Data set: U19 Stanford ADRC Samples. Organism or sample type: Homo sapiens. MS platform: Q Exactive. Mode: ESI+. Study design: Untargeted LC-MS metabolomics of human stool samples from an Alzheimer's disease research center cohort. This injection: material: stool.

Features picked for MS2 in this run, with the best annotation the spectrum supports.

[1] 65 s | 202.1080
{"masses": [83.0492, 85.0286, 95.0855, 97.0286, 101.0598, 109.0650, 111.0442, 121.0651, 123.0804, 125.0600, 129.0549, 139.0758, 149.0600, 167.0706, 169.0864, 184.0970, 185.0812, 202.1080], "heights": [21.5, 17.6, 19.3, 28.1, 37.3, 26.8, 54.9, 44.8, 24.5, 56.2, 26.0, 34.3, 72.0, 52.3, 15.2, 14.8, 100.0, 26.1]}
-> The ion is C9H16NO4+.
Peaks: 83.0492 = C5H7O+ | 85.0286 = C4H5O2+ | 95.0855 = C7H11+ | 97.0286 = C5H5O2+ | 101.0598 = C5H9O2+ | 109.0650 = C7H9O+ loss of C2H7NO3 | 111.0442 = C6H7O2+ loss of C3H9NO2 | 121.0651 = C8H9O+ loss of CH7NO3 | 123.0804 = C8H11O+ loss of CH5NO3 | 125.0600 = C7H9O2+ loss of C2H7NO2 | 129.0549 = C6H9O3+ loss of C3H7NO | 139.0758 = C8H11O2+ loss of CH5NO2 | 149.0600 = C9H9O2+ loss of 2 H2O + NH3 | 167.0706 = C9H11O3+ loss of H2O + NH3 | 184.0970 = C9H14NO3+ loss of H2O | 185.0812 = C9H13O4+ loss of NH3 | 202.1080 = precursor

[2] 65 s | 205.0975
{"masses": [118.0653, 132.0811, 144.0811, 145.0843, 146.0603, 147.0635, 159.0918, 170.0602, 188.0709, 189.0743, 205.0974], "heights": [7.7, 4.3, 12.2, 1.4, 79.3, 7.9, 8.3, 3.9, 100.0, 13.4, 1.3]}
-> [M+H]+ of Tryptophan (C11H12N2O2); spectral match. NC(Cc1c[nH]c2ccccc12)C(=O)O The spectrum does not separate it from O=C(O)CNCc1c[nH]c2ccccc12. (Organoheterocyclic compounds > Indoles and derivatives).
Peaks: 118.0653 = C8H8N+ loss of C3H5NO2 | 132.0811 = C9H10N+ loss of C2H3NO2 | 144.0811 = C10H10N+ loss of CH3NO2 | 146.0603 = C9H8NO+ loss of C2H5NO | 159.0918 = C10H11N2+ loss of CH2O2 | 170.0602 = C11H8NO+ loss of H2O + NH3 | 188.0709 = C11H10NO2+ loss of NH3 | 205.0974 = precursor

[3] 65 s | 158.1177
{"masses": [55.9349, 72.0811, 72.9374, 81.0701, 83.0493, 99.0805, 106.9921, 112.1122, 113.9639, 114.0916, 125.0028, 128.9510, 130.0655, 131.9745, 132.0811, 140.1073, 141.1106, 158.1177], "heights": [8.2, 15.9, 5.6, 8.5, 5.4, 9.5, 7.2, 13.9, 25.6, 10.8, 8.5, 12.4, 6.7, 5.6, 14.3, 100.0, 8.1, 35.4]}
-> The ion is C8H16NO2+.
Peaks: 72.0811 = C4H10N+ loss of C4H6O2 | 81.0701 = C6H9+ loss of C2H7NO2 | 83.0493 = C5H7O+ loss of C3H9NO | 99.0805 = C6H11O+ loss of C2H5NO | 112.1122 = C7H14N+ loss of CH2O2 | 114.0916 = C6H12NO+ loss of C2H4O | 140.1073 = C8H14NO+ loss of H2O | 158.1177 = precursor

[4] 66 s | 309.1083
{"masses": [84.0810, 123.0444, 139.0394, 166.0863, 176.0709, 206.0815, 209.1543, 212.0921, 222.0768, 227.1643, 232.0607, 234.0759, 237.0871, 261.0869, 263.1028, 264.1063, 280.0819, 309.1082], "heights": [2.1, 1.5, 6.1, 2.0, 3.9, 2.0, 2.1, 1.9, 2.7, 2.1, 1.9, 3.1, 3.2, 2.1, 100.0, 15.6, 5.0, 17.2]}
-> Likely formula C14H16N2O6 ([M+H]+, ion C14H17N2O6+).
Possible structures for C14H16N2O6 [M+H]+ (probability): 0.42 Indicaxanthin, O=C([O-])C1=CC(=CC=[N+]2CCCC2C(=O)O)CC(C(=O)O)N1 | 0.58 something else
Peaks: 139.0394 = C7H7O3+ | 263.1028 = C13H15N2O4+ loss of CH2O2 | 280.0819 = C13H14NO6+ loss of CH3N | 309.1082 = precursor

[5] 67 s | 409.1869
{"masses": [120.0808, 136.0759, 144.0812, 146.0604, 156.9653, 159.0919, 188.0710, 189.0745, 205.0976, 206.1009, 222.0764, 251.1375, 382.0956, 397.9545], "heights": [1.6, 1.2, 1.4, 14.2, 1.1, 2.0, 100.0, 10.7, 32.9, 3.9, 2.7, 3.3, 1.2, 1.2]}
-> The ion is C22H25N4O4+. Likely class: Indoles and derivatives.
Possible structures for C11H12N2O2 [2M+H]+ (probability): 0.30 Tryptophan, NC(Cc1c[nH]c2ccccc12)C(=O)O | 0.70 something else
Peaks: 146.0604 = C9H8NO+ | 188.0710 = C11H10NO2+ | 205.0976 = C11H13N2O2+

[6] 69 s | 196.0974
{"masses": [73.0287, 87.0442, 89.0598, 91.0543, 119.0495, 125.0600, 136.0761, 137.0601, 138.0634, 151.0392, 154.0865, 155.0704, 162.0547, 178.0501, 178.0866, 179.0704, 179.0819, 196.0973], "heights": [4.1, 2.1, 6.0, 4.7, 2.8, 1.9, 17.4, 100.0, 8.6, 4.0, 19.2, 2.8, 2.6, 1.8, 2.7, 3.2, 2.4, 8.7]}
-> Level 3: C10H13NO3 | [M+H]+ | N-Acetyldopamine or isomer | CC(=O)NCCc1ccc(O)c(O)c1. Class: Benzenoids > Phenols.
Peaks: 89.0598 = C4H9O2+ | 91.0543 = C7H7+ | 119.0495 = C8H7O+ loss of C2H7NO2 | 125.0600 = C7H9O2+ loss of C3H5NO | 137.0601 = C8H9O2+ loss of C2H5NO | 151.0392 = C8H7O3+ loss of C2H7N | 154.0865 = C8H12NO2+ loss of C2H2O | 178.0866 = C10H12NO2+ loss of H2O | 179.0704 = C10H11O3+ loss of NH3 | 196.0973 = precursor

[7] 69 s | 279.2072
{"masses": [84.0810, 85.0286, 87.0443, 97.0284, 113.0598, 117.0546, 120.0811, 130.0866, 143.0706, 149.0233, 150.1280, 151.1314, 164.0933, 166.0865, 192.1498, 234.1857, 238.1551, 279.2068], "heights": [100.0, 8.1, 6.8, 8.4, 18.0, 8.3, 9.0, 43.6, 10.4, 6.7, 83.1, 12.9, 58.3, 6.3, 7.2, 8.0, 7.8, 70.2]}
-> The ion is C16H27N2O2+. Likely class: Carboxylic acids and derivatives.
Peaks: 84.0810 = C5H10N+ | 85.0286 = C4H5O2+ | 87.0443 = C4H7O2+ | 97.0284 = C5H5O2+ | 113.0598 = C6H9O2+ | 120.0811 = C8H10N+ | 130.0866 = C6H12NO2+ | 150.1280 = C10H16N+ | 166.0865 = C9H12NO2+ | 234.1857 = C15H24NO+ loss of CH3NO | 279.2068 = precursor

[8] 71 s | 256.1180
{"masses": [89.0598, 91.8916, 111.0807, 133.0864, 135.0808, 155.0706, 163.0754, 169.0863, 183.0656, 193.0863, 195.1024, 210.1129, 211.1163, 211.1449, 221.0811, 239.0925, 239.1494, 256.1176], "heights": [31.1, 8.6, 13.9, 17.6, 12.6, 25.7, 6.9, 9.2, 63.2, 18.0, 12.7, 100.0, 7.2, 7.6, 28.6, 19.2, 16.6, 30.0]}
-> Likely formula C12H17NO5 ([M+H]+, ion C12H18NO5+). Likely class: Phenylpropanoic acids.
Possible structures for C12H17NO5 [M+H]+ (probability): 0.19 COc1cc(CC(C)(N)C(=O)O)cc(OC)c1O (in silico) | 0.81 something else
Peaks: 89.0598 = C4H9O2+ | 111.0807 = C7H11O+ | 133.0864 = C6H13O3+ | 135.0808 = C9H11O+ | 155.0706 = C8H11O3+ | 163.0754 = C10H11O2+ loss of C2H7NO3 | 169.0863 = C9H13O3+ loss of C3H5NO2 | 183.0656 = C9H11O4+ loss of C3H7NO | 193.0863 = C11H13O3+ loss of CH5NO2 | 195.1024 = C11H15O3+ loss of CH3NO2 | 210.1129 = C11H16NO3+ loss of CH2O2 | 221.0811 = C12H13O4+ loss of H2O + NH3 | 239.0925 = C12H15O5+ loss of NH3 | 256.1176 = precursor

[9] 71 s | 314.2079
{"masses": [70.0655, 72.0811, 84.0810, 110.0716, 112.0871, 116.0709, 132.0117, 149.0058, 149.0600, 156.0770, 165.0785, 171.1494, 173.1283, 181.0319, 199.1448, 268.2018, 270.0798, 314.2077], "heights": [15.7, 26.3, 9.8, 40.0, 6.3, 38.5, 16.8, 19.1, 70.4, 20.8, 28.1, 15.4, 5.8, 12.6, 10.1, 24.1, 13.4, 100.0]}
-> Likely formula C15H27N3O4 ([M+H]+, ion C15H28N3O4+).
Possible structures for C15H27N3O4 [M+H]+ (probability): 0.28 Val-Val-Pro, CC(C)C(N)C(=O)NC(C(=O)N1CCCC1C(=O)O)C(C)C | 0.72 something else
Peaks: 70.0655 = C4H8N+ | 72.0811 = C4H10N+ | 84.0810 = C5H10N+ | 110.0716 = C5H8N3+ | 112.0871 = C5H10N3+ | 116.0709 = C5H10NO2+ | 149.0600 = C9H9O2+ | 156.0770 = C6H10N3O2+ | 165.0785 = C9H11NO2+• | 171.1494 = C9H19N2O+ | 173.1283 = C8H17N2O2+ | 199.1448 = C10H19N2O2+ | 268.2018 = C14H26N3O2+ loss of CH2O2 | 314.2077 = precursor

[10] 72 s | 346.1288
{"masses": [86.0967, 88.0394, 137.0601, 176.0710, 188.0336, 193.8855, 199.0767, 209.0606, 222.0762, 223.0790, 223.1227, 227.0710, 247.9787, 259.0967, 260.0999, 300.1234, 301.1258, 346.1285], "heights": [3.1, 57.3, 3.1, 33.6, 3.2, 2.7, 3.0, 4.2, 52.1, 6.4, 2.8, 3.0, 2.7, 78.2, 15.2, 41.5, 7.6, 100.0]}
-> Likely formula C18H19NO6 ([M+H]+, ion C18H20NO6+).
Peaks: 88.0394 = C3H6NO2+ | 176.0710 = C10H10NO2+ | 188.0336 = C10H6NO3+ | 209.0606 = C14H9O2+ | 222.0762 = C11H12NO4+ | 259.0967 = C15H15O4+ loss of C3H5NO2 | 300.1234 = C17H18NO4+ loss of CH2O2 | 346.1285 = precursor

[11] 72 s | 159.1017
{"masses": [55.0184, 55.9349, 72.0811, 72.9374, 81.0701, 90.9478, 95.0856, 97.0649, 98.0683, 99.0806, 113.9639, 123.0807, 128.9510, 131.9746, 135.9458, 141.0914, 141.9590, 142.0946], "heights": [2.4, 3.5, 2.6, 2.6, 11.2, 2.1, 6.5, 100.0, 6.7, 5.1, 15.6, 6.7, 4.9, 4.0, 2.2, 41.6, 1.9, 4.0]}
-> Likely formula C8H14O3 ([M+H]+, ion C8H15O3+).
Peaks: 81.0701 = C6H9+ loss of C2H6O3 | 95.0856 = C7H11+ loss of CH2O2 + H2O | 97.0649 = C6H9O+ loss of C2H6O2 | 99.0806 = C6H11O+ loss of C2H4O2 | 123.0807 = C8H11O+ loss of 2 H2O | 141.0914 = C8H13O2+ loss of H2O

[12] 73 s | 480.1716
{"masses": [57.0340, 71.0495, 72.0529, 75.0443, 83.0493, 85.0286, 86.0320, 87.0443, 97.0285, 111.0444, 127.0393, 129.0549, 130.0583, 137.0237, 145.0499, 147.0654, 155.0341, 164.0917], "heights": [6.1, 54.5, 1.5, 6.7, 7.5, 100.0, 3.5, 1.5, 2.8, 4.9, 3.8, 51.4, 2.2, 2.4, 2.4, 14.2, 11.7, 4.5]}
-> Likely formula C19H26O13 ([M+NH4]+, ion C19H30NO13+). Likely class: Organooxygen compounds.
Peaks: 57.0340 = C3H5O+ | 71.0495 = C4H7O+ | 75.0443 = C3H7O2+ | 83.0493 = C5H7O+ | 85.0286 = C4H5O2+ | 111.0444 = C6H7O2+ | 129.0549 = C6H9O3+ | 147.0654 = C6H11O4+ | 155.0341 = C7H7O4+ | 164.0917 = C6H14NO4+

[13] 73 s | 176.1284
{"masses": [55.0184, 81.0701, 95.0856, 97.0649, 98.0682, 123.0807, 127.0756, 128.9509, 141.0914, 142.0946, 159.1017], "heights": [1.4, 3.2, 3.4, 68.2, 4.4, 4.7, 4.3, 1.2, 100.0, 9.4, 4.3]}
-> Likely formula C8H14O3 ([M+NH4]+, ion C8H18NO3+).
Peaks: 97.0649 = C6H9O+ loss of C2H9NO2 | 123.0807 = C8H11O+ loss of 2 H2O + NH3 | 127.0756 = C7H11O2+ loss of CH7NO | 141.0914 = C8H13O2+ loss of H2O + NH3 | 159.1017 = C8H15O3+ loss of NH3

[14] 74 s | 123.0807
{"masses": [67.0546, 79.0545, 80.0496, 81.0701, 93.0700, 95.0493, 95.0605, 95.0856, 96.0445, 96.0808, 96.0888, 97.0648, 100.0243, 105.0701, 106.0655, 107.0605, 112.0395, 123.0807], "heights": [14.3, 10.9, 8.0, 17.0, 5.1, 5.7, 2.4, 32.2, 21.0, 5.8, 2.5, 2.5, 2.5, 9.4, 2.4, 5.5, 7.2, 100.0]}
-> The ion is C8H11O+.
Peaks: 67.0546 = C5H7+ loss of C3H4O | 79.0545 = C6H7+ loss of C2H4O | 81.0701 = C6H9+ loss of C2H2O | 93.0700 = C7H9+ loss of CH2O | 95.0493 = C6H7O+ loss of C2H4 | 95.0856 = C7H11+ loss of CO | 97.0648 = C6H9O+ loss of C2H2 | 105.0701 = C8H9+ loss of H2O | 123.0807 = precursor

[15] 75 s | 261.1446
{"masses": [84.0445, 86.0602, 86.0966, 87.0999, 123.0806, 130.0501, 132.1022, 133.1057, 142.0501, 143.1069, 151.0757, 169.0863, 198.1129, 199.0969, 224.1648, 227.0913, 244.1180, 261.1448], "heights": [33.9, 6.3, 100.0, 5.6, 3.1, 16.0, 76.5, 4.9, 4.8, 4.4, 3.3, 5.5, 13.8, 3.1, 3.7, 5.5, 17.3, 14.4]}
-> C11H20N2O5, seen as [M+H]+. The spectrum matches gamma-Glutamylleucine, N(=C(O)CCC(N)C(=O)O)C(CC(C)C)C(=O)O (MSI level 2). No standard was run, so an isomer is possible. Class: Organic acids and derivatives > Carboxylic acids and derivatives.
Peaks: 84.0445 = C4H6NO+ | 86.0602 = C4H8NO+ | 86.0966 = C5H12N+ | 130.0501 = C5H8NO3+ | 132.1022 = C6H14NO2+ | 142.0501 = C6H8NO3+ | 169.0863 = C9H13O3+ loss of C2H8N2O2 | 198.1129 = C10H16NO3+ loss of CH5NO2 | 244.1180 = C11H18NO5+ loss of NH3 | 261.1448 = precursor

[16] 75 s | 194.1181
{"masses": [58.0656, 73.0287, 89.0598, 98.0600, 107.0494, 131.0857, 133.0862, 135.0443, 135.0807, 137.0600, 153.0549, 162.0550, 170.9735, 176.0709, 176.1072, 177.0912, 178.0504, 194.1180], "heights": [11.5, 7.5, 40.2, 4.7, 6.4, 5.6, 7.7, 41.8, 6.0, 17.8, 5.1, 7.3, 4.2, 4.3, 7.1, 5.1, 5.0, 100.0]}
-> The ion is C11H16NO2+.
Peaks: 58.0656 = C3H8N+ | 73.0287 = C3H5O2+ | 98.0600 = C5H8NO+ loss of C6H8O | 107.0494 = C7H7O+ loss of C4H9NO | 131.0857 = C10H11+ loss of CH5NO2 | 135.0443 = C8H7O2+ loss of C3H9N | 135.0807 = C9H11O+ loss of C2H5NO | 137.0600 = C8H9O2+ loss of C3H7N | 176.1072 = C11H14NO+ loss of H2O | 177.0912 = C11H13O2+ loss of NH3 | 194.1180 = precursor

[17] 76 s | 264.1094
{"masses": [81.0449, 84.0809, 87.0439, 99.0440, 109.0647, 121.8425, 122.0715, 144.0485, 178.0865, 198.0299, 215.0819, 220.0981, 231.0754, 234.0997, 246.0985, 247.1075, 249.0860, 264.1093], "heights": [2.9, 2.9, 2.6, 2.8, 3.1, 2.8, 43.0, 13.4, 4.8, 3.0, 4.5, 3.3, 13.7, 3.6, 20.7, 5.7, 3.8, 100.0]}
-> Likely formula C11H13N5O3 ([M+H]+, ion C11H14N5O3+).
Peaks: 81.0449 = C4H5N2+ | 84.0809 = C5H10N+ | 87.0439 = C4H7O2+ | 99.0440 = C5H7O2+ | 109.0647 = C7H9O+ | 122.0715 = C6H8N3+ | 231.0754 = C10H9N5O2+• | 234.0997 = C10H12N5O2+ loss of CH2O | 246.0985 = C11H12N5O2+ loss of H2O | 247.1075 = C11H13N5O2+• | 264.1093 = precursor

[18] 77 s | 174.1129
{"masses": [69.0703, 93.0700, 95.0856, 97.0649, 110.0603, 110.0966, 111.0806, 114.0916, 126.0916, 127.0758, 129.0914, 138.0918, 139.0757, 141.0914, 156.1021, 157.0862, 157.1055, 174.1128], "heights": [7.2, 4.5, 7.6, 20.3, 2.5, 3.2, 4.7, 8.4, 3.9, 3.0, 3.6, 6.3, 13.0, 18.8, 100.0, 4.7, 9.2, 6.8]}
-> The ion is C8H16NO3+.
Peaks: 69.0703 = C5H9+ | 93.0700 = C7H9+ loss of CH7NO3 | 95.0856 = C7H11+ loss of CH5NO3 | 97.0649 = C6H9O+ loss of C2H7NO2 | 111.0806 = C7H11O+ loss of CH5NO2 | 114.0916 = C6H12NO+ loss of C2H4O2 | 138.0918 = C8H12NO+ loss of 2 H2O | 139.0757 = C8H11O2+ loss of H2O + NH3 | 156.1021 = C8H14NO2+ loss of H2O | 157.0862 = C8H13O3+ loss of NH3 | 174.1128 = precursor

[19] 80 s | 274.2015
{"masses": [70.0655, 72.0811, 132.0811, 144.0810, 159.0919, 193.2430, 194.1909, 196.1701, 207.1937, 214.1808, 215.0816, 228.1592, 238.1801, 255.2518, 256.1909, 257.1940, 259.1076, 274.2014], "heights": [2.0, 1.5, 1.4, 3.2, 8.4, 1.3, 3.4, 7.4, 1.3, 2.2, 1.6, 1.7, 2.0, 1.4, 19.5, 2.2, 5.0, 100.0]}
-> Likely formula C14H27NO4 ([M+H]+, ion C14H28NO4+).
Possible structures for C14H27NO4 [M+H]+ (probability): 0.11 CC1NC(CCCCCC(O)CC(=O)O)CCC1O (in silico) | 0.89 something else
Peaks: 70.0655 = C4H8N+ | 72.0811 = C4H10N+ | 132.0811 = C9H10N+ | 144.0810 = C10H10N+ | 194.1909 = C13H24N+ loss of CH4O4 | 196.1701 = C12H22NO+ loss of C2H6O3 | 214.1808 = C12H24NO2+ loss of C2H4O2 | 228.1592 = C12H22NO3+ loss of C2H6O | 238.1801 = C14H24NO2+ loss of 2 H2O | 256.1909 = C14H26NO3+ loss of H2O | 274.2014 = precursor

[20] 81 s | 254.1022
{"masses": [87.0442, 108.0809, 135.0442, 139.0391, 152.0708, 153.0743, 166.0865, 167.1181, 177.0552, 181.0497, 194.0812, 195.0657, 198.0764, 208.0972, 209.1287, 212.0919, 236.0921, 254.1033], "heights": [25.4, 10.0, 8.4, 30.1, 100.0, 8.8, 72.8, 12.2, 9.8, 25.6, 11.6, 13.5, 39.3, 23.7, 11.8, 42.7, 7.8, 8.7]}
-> Likely formula C12H15NO5 ([M+H]+, ion C12H16NO5+). Likely class: Carboxylic acids and derivatives.
Possible structures for C12H15NO5 [M+H]+ (probability): 0.19 3-(3,4-dihydroxyphenyl)-2-(propanoylamino)propanoic acid, CCC(=O)NC(Cc1ccc(O)c(O)c1)C(=O)O (in silico) | 0.81 something else
Peaks: 87.0442 = C4H7O2+ | 108.0809 = C7H10N+ | 135.0442 = C8H7O2+ | 139.0391 = C7H7O3+ | 152.0708 = C8H10NO2+ | 166.0865 = C9H12NO2+ loss of C3H4O3 | 177.0552 = C10H9O3+ loss of C2H7NO2 | 181.0497 = C9H9O4+ loss of C3H7NO | 194.0812 = C10H12NO3+ loss of C2H4O2 | 195.0657 = C10H11O4+ loss of C2H5NO | 198.0764 = C9H12NO4+ loss of C3H4O | 208.0972 = C11H14NO3+ loss of CH2O2 | 212.0919 = C10H14NO4+ loss of C2H2O | 236.0921 = C12H14NO4+ loss of H2O | 254.1033 = precursor

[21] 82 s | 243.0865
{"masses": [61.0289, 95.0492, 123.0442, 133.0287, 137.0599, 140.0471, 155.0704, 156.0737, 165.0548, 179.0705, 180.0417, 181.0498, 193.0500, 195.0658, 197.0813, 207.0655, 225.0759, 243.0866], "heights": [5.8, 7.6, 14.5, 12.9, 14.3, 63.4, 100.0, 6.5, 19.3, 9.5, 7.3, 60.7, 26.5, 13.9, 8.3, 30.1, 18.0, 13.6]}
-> Likely formula C11H14O6 ([M+H]+, ion C11H15O6+). Likely class: Organooxygen compounds.
Possible structures for C11H14O6 [M+H]+ (probability): 0.48 2,3-dihydroxy-1-(4-hydroxy-3,5-dimethoxyphenyl)propan-1-one, COc1cc(C(=O)C(O)CO)cc(OC)c1O | 0.04 methyl 2-hydroxy-2-(4-hydroxy-3,5-dimethoxyphenyl)acetate, COC(=O)C(O)c1cc(OC)c(O)c(OC)c1 | 0.48 something else
Peaks: 61.0289 = C2H5O2+ | 95.0492 = C6H7O+ | 123.0442 = C7H7O2+ | 133.0287 = C8H5O2+ | 137.0599 = C8H9O2+ | 140.0471 = C7H8O3+• | 155.0704 = C8H11O3+ loss of C3H4O3 | 165.0548 = C9H9O3+ loss of C2H6O3 | 179.0705 = C10H11O3+ loss of CH2O2 + H2O | 181.0498 = C9H9O4+ loss of C2H6O2 | 193.0500 = C10H9O4+ loss of CH6O2 | 195.0658 = C10H11O4+ loss of CH4O2 | 197.0813 = C10H13O4+ loss of CH2O2 | 207.0655 = C11H11O4+ loss of 2 H2O | 225.0759 = C11H13O5+ loss of H2O | 243.0866 = precursor

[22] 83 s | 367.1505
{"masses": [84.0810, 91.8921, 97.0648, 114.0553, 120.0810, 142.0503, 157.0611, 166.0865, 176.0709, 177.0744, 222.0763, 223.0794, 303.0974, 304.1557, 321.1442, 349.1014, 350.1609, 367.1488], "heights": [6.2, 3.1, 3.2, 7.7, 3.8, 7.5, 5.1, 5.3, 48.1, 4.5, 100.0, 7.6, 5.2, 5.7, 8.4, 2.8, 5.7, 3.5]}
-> Likely formula C17H22N2O7 ([M+H]+, ion C17H23N2O7+).
Peaks: 84.0810 = C5H10N+ | 114.0553 = C5H8NO2+ | 142.0503 = C6H8NO3+ | 157.0611 = C6H9N2O3+ | 166.0865 = C9H12NO2+ | 176.0709 = C10H10NO2+ | 222.0763 = C11H12NO4+ | 303.0974 = C15H15N2O5+ loss of C2H8O2 | 321.1442 = C16H21N2O5+ loss of CH2O2 | 367.1488 = precursor

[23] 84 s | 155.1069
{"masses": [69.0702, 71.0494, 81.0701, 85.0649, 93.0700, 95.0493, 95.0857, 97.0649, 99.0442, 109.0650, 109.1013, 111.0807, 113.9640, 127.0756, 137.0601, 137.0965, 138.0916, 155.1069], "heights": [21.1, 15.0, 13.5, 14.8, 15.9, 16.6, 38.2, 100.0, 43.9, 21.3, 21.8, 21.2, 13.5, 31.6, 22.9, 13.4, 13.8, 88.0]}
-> The ion is C9H15O2+.
Peaks: 69.0702 = C5H9+ loss of C4H6O2 | 71.0494 = C4H7O+ loss of C5H8O | 81.0701 = C6H9+ loss of C3H6O2 | 85.0649 = C5H9O+ loss of C4H6O | 93.0700 = C7H9+ loss of C2H6O2 | 95.0493 = C6H7O+ loss of C3H8O | 95.0857 = C7H11+ loss of C2H4O2 | 97.0649 = C6H9O+ loss of C3H6O | 99.0442 = C5H7O2+ loss of C4H8 | 109.0650 = C7H9O+ loss of C2H6O | 109.1013 = C8H13+ loss of CH2O2 | 111.0807 = C7H11O+ loss of C2H4O | 127.0756 = C7H11O2+ loss of C2H4 | 137.0965 = C9H13O+ loss of H2O | 155.1069 = precursor

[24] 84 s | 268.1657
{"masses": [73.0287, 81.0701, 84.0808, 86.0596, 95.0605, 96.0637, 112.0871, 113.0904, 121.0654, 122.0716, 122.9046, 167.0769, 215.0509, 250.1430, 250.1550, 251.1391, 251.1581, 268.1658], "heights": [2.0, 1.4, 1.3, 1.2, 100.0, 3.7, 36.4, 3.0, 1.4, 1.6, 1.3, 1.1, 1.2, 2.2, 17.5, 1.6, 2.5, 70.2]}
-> Likely formula C13H21N3O3 ([M+H]+, ion C13H22N3O3+). Likely class: Fatty Acyls.
Possible structures for C13H21N3O3 [M+H]+ (probability): 0.18 O=C(O)CCCCCCC(=O)NCCc1cnc[nH]1 (in silico) | 0.82 something else
Peaks: 95.0605 = C5H7N2+ | 112.0871 = C5H10N3+ | 250.1550 = C13H20N3O2+ loss of H2O | 268.1658 = precursor

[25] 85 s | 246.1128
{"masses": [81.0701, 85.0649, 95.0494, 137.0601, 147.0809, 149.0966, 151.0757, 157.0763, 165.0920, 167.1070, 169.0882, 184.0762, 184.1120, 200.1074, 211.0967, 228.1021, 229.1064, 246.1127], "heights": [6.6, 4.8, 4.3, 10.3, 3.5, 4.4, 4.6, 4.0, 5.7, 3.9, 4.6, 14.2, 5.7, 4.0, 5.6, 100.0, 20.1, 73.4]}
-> The ion is C14H16NO3+.
Peaks: 81.0701 = C6H9+ | 85.0649 = C5H9O+ | 95.0494 = C6H7O+ | 137.0601 = C8H9O2+ | 149.0966 = C10H13O+ loss of C4H3NO2 | 151.0757 = C9H11O2+ loss of C5H5NO | 165.0920 = C10H13O2+ loss of C4H3NO | 184.0762 = C12H10NO+ loss of C2H6O2 | 184.1120 = C13H14N+ loss of CH2O3 | 200.1074 = C13H14NO+ loss of CH2O2 | 228.1021 = C14H14NO2+ loss of H2O | 246.1127 = precursor

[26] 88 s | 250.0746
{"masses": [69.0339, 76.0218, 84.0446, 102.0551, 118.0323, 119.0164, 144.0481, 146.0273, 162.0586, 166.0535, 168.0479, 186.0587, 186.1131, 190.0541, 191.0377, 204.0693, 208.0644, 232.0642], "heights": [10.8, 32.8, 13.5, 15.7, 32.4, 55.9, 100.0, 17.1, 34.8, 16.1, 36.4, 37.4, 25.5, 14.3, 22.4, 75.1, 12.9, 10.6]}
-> Likely formula C9H15NO5S ([M+H]+, ion C9H16NO5S+). Likely class: Carboxylic acids and derivatives.
Possible structures for C9H15NO5S [M+H]+ (probability): 0.35 CC(=O)NC(CSCC(C)C(=O)O)C(=O)O | 0.26 3-[(2R)-2-acetamido-2-carboxyethyl]sulfanylbutanoic acid, CC(=O)NC(CSC(C)CC(=O)O)C(=O)O | 0.39 something else
Peaks: 69.0339 = C4H5O+ | 76.0218 = C2H6NS+ | 84.0446 = C4H6NO+ | 102.0551 = C4H8NO2+ | 118.0323 = C4H8NOS+ | 119.0164 = C4H7O2S+ | 144.0481 = C6H10NOS+ | 146.0273 = C5H8NO2S+ | 162.0586 = C6H12NO2S+ loss of C3H4O3 | 166.0535 = C5H12NO3S+ loss of C4H4O2 | 168.0479 = C8H10NOS+ loss of CH6O4 | 186.0587 = C8H12NO2S+ loss of CH2O2 + H2O | 186.1131 = C9H16NO3+ loss of O2S | 190.0541 = C7H12NO3S+ loss of C2H4O2 | 191.0377 = C7H11O4S+ loss of C2H5NO | 204.0693 = C8H14NO3S+ loss of CH2O2 | 208.0644 = C7H14NO4S+ loss of C2H2O | 232.0642 = C9H14NO4S+ loss of H2O

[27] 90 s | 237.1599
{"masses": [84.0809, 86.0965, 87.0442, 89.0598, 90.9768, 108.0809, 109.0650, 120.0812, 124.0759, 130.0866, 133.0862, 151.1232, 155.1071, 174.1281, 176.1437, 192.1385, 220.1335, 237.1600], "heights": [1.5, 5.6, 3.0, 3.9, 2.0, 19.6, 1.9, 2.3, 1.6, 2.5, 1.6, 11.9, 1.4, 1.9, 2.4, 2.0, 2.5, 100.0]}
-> The ion is C13H21N2O2+.
Possible structures for C13H17NO2 [M+NH4]+ (probability): 0.17 Pethidinic acid, CN1CCC(C(=O)O)(c2ccccc2)CC1 | 0.83 something else
Peaks: 84.0809 = C5H10N+ | 86.0965 = C5H12N+ | 87.0442 = C4H7O2+ | 108.0809 = C7H10N+ | 109.0650 = C7H9O+ | 120.0812 = C8H10N+ | 124.0759 = C7H10NO+ | 130.0866 = C6H12NO2+ | 151.1232 = C9H15N2+ loss of C4H6O2 | 155.1071 = C9H15O2+ loss of C4H6N2 | 174.1281 = C12H16N+ loss of CH5NO2 | 176.1437 = C12H18N+ loss of CH3NO2 | 192.1385 = C12H18NO+ loss of CH3NO | 220.1335 = C13H18NO2+ loss of NH3 | 237.1600 = precursor

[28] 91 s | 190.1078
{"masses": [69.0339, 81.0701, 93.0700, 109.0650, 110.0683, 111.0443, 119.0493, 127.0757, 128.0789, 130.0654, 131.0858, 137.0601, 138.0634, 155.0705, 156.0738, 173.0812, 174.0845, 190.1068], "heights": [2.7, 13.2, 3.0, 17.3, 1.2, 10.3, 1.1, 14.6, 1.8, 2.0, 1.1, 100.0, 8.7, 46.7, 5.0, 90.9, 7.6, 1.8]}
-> The ion is C8H16NO4+.
Peaks: 81.0701 = C6H9+ | 109.0650 = C7H9O+ loss of CH7NO3 | 111.0443 = C6H7O2+ loss of C2H9NO2 | 127.0757 = C7H11O2+ loss of CH5NO2 | 137.0601 = C8H9O2+ loss of 2 H2O + NH3 | 155.0705 = C8H11O3+ loss of H2O + NH3 | 173.0812 = C8H13O4+ loss of NH3 | 190.1068 = precursor

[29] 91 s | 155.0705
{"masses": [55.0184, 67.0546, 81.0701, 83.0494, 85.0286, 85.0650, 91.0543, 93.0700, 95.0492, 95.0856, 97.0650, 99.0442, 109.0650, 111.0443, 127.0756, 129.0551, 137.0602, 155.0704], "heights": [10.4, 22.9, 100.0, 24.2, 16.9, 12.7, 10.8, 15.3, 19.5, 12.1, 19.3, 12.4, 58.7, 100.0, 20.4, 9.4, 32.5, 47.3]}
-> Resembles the [M+H]+ spectrum of 2-(hydroxymethyl)benzoic acid (O=C(O)c1ccccc1CO, m/z 153.0546); the precursor differs by +H2. (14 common, 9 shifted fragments) So [M+H]+ of C8H10O3. The formula is firmer than the structure. Possibly an in-source product of 28.
Peaks: 55.0184 = C3H3O+ | 67.0546 = C5H7+ loss of C3H4O3 | 81.0701 = C6H9+ loss of C2H2O3 | 83.0494 = C5H7O+ loss of C3H4O2 | 85.0286 = C4H5O2+ loss of C4H6O | 85.0650 = C5H9O+ loss of C3H2O2 | 91.0543 = C7H7+ loss of CH2O2 + H2O | 93.0700 = C7H9+ loss of CH2O3 | 95.0492 = C6H7O+ loss of C2H4O2 | 97.0650 = C6H9O+ loss of C2H2O2 | 99.0442 = C5H7O2+ loss of C3H4O | 109.0650 = C7H9O+ loss of CH2O2 | 111.0443 = C6H7O2+ loss of C2H4O | 127.0756 = C7H11O2+ loss of CO | 137.0602 = C8H9O2+ loss of H2O | 155.0704 = precursor
